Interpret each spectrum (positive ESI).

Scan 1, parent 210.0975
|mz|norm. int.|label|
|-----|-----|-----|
|59.0495|116|C3H7O+|
|69.0339|346|C4H5O+|
|85.0285|999|C4H5O2+|
|87.0442|694|C4H7O2+|
|89.0598|167|C4H9O2+|
|97.0286|747|C5H5O2+|
|99.0441|118|C5H7O2+|
|111.0443|155|C6H7O2+ (loss of CH9NO4)|
|129.0549|260|C6H9O3+ (loss of CH7NO3)|
|139.0391|145|C7H7O3+ (loss of H9NO3)|
|157.0497|423|C7H9O4+ (loss of 2 H2O + NH3)|
|175.0604|390|C7H11O5+ (loss of H2O + NH3)|
|175.0969|129||
|195.1234|133||
Interpretation: Composition C7H16NO6+; not identified further. RT 0.2 min.

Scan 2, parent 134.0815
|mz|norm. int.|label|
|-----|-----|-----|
|61.0111|146||
|70.0654|647|C4H8N+ (loss of CH2O2 + H2O)|
|74.0239|999|C2H4NO2+ (loss of C3H8O)|
|74.0603|137|C3H8NO+ (loss of C2H4O2)|
|87.0264|250||
|87.0999|81||
|88.0216|239||
|88.0394|654|C3H6NO2+ (loss of C2H6O)|
|88.0757|299|C4H10NO+ (loss of CH2O2)|
|90.0550|81|C3H8NO2+ (loss of C2H4O)|
|98.0601|106|C5H8NO+ (loss of 2 H2O)|
|116.0344|79||
|116.0708|459|C5H10NO2+ (loss of H2O)|
|134.0814|93|C5H12NO3+ precursor|
Interpretation: Ion C5H12NO3+, likely [M+H]+ of C5H11NO3; structure open. RT 0.3 min.

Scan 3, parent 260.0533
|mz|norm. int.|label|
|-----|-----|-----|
|70.0655|379|C4H8N+|
|84.0809|999|C5H10N+|
|86.0965|302|C5H12N+|
|116.0708|374|C5H10NO2+|
|128.0710|128|C6H10NO2+|
|129.1025|396||
|130.0866|420|C6H12NO2+|
|144.0771|158||
|147.1131|284||
|213.1237|209||
|215.1391|144||
|227.1138|139||
|242.1387|118||
|260.0533|638|C8H15KNO6+ precursor|
Interpretation: Ion C8H15KNO6+, likely [M+K]+ of C8H15NO6; structure open. Another ion of the same compound would help confirm this. RT 0.3 min.

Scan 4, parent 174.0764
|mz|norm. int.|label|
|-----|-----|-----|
|60.0561|91||
|70.0654|233|C4H8N+|
|82.0653|123|C5H8N+ (loss of C2H4O4)|
|84.0445|66|C4H6NO+ (loss of C3H6O3)|
|84.0809|63|C5H10N+ (loss of C2H2O4)|
|114.0551|117|C5H8NO2+ (loss of C2H4O2)|
|116.0708|237|C5H10NO2+ (loss of C2H2O2)|
|128.0708|999|C6H10NO2+ (loss of CH2O2)|
|128.1072|176||
|129.0741|73||
|130.0865|72|C6H12NO2+ (loss of CO2)|
|157.0609|74||
|159.0765|69||
|174.0764|106|C7H12NO4+ precursor|
Interpretation: Ion C7H12NO4+, likely [M+H]+ of C7H11NO4; structure open. RT 0.3 min.
Chance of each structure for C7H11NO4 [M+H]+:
- 14% 2,6-Piperidinedicarboxylic acid, O=C(O)C1CCCC(C(=O)O)N1
- 86% other

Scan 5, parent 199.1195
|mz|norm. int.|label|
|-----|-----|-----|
|70.0654|226|C4H8N+|
|84.0809|30||
|112.0507|192|C4H6N3O+ (loss of C4H9NO)|
|112.0758|52|C6H10NO+ (loss of C2H5N3O)|
|137.0713|30||
|138.1029|103|C7H12N3+ (loss of CH3NO2)|
|154.0977|150|C7H12N3O+ (loss of CH3NO)|
|155.0817|49|C7H11N2O2+ (loss of CH4N2)|
|171.1241|30||
|181.0726|36||
|181.1087|999|C8H13N4O+ (loss of H2O)|
|182.0928|222|C8H12N3O2+ (loss of NH3)|
|182.1117|81||
|199.1194|720|C8H15N4O2+ precursor|
Interpretation: Composition C8H15N4O2+; not identified further. RT 0.3 min.

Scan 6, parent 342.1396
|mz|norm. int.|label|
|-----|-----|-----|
|69.0339|222|C4H5O+|
|70.0655|202||
|84.0809|485||
|85.0285|988|C4H5O2+|
|97.0285|524|C5H5O2+|
|99.0442|163|C5H7O2+|
|109.0286|137|C6H5O2+|
|127.0393|999|C6H7O3+|
|130.0866|204||
|145.0499|707|C6H9O4+|
|213.1237|136||
|265.1185|151||
|271.0813|136|C12H15O7+ (loss of H9NO3)|
|297.1812|142||
Interpretation: Composition C12H24NO10+; not identified further. RT 0.3 min.

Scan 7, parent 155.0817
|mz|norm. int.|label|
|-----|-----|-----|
|95.0604|433|C5H7N2+ (loss of C2H4O2)|
|96.0637|22||
|109.0762|56|C6H9N2+ (loss of CH2O2)|
|110.0603|27||
|110.0714|173||
|137.0713|999|C7H9N2O+ (loss of H2O)|
|138.0667|35||
|138.0746|79||
|139.0505|40||
|155.0817|466|C7H11N2O2+ precursor|
Interpretation: Ion C7H11N2O2+, likely [M+H]+ of C7H10N2O2; structure open. RT 0.3 min.
Chance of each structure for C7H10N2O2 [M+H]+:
- 13% 3-(1-methylimidazol-4-yl)propanoic acid, Cn1cnc(CCC(=O)O)c1
- 87% other

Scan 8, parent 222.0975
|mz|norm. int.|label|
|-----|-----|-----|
|56.0500|538|C3H6N+|
|70.0655|556|C4H8N+|
|84.0809|595|C5H10N+|
|85.0649|704|C5H9O+|
|86.0965|661|C5H12N+|
|94.0652|933|C6H8N+|
|96.0444|647|C5H6NO+|
|101.0598|603|C5H9O2+|
|104.0529|745||
|126.0552|599|C6H8NO2+ (loss of C2H8O4)|
|138.0553|999|C7H8NO2+ (loss of CH8O4)|
|164.0707|885||
|178.0864|582||
|178.1228|616||
Interpretation: Ion C8H16NO6+, likely [M+H]+ of C8H15NO6; structure open. RT 0.3 min.
Chance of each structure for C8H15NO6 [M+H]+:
- 27% N-Acetyl-D-Mannosamine, CC(=O)NC(C=O)C(O)C(O)C(O)CO
- 15% N-acetylglucosamine, CC(=O)NC1C(O)OC(CO)C(O)C1O
- 58% other

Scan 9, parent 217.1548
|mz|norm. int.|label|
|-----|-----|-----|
|70.0654|200|C4H8N+|
|74.0603|290|C3H8NO+|
|84.0809|999|C5H10N+|
|112.0758|119|C6H10NO+|
|116.0708|252|C5H10NO2+|
|126.0916|249||
|129.1025|963|C6H13N2O+ (loss of C4H8O2)|
|130.0865|910|C6H12NO2+ (loss of C4H9NO)|
|147.1130|273|C6H15N2O2+ (loss of C4H6O)|
|154.1228|127|C9H16NO+ (loss of CH5NO2)|
|199.0903|307||
|200.0924|206||
|200.1285|211|C10H18NO3+ (loss of NH3)|
|217.1547|374|C10H21N2O3+ precursor|
Interpretation: Tentative: Lys-C4:0 (C10H20N2O3, [M+H]+), CCCC(=O)NC(CCCCN)C(=O)O, or a close isomer. RT 0.4 min.

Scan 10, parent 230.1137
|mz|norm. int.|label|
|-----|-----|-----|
|70.0654|172|C4H8N+|
|81.0336|150|C5H5O+|
|86.0965|38|C5H12N+|
|90.0550|45|C3H8NO2+|
|115.0867|89|C5H11N2O+|
|116.0707|52|C5H10NO2+|
|140.0709|50|C7H10NO2+ (loss of C2H6N2O2)|
|159.0765|79|C6H11N2O3+ (loss of C3H5NO)|
|182.0815|54||
|184.1084|155|C8H14N3O2+ (loss of CH2O2)|
|211.1079|40||
|212.0916|48||
|212.1027|43|C9H14N3O3+ (loss of H2O)|
|230.1132|999|C9H16N3O4+ precursor|
Interpretation: Ion C9H16N3O4+, likely [M+H]+ of C9H15N3O4; structure open. RT 0.4 min.

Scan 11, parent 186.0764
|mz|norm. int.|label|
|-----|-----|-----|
|70.0654|86|C4H8N+|
|84.0445|141|C4H6NO+|
|112.0758|230|C6H10NO+ (loss of C2H2O3)|
|116.0708|169|C5H10NO2+ (loss of C3H2O2)|
|126.0552|54|C6H8NO2+ (loss of C2H4O2)|
|128.0708|93|C6H10NO2+ (loss of C2H2O2)|
|130.0865|56|C6H12NO2+ (loss of C2O2)|
|140.0709|999|C7H10NO2+ (loss of CH2O2)|
|141.0742|82||
|142.1228|107||
|144.0657|75|C6H10NO3+ (loss of C2H2O)|
|167.1180|56||
|170.0813|223||
|186.0764|169|C8H12NO4+ precursor|
Interpretation: Composition C8H12NO4+; not identified further. RT 0.4 min.

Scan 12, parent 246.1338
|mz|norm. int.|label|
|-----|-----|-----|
|70.0655|205|C4H8N+|
|72.0811|401|C4H10N+|
|84.0446|170|C4H6NO+|
|84.0809|364|C5H10N+|
|86.0965|891|C5H12N+|
|99.0441|172|C5H7O2+|
|116.0708|212|C5H10NO2+|
|130.0866|186|C6H12NO2+|
|131.0580|296||
|182.1180|285|C10H16NO2+ (loss of CH2O2 + H2O)|
|183.1132|167||
|200.1286|999|C10H18NO3+ (loss of CH2O2)|
|228.1235|628|C11H18NO4+ (loss of H2O)|
|246.1339|413|C11H20NO5+ precursor|
Interpretation: Composition C11H20NO5+; not identified further. RT 0.4 min.

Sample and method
Sample origin: Homo sapiens
Acquired on: Q Exactive
Study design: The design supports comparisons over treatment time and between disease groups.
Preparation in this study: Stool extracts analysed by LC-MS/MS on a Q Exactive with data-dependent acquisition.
Time: week 2
Clinical group: ulcerative colitis
Material: feces
Dataset: Untargeted Metabolomics Samples UCSD
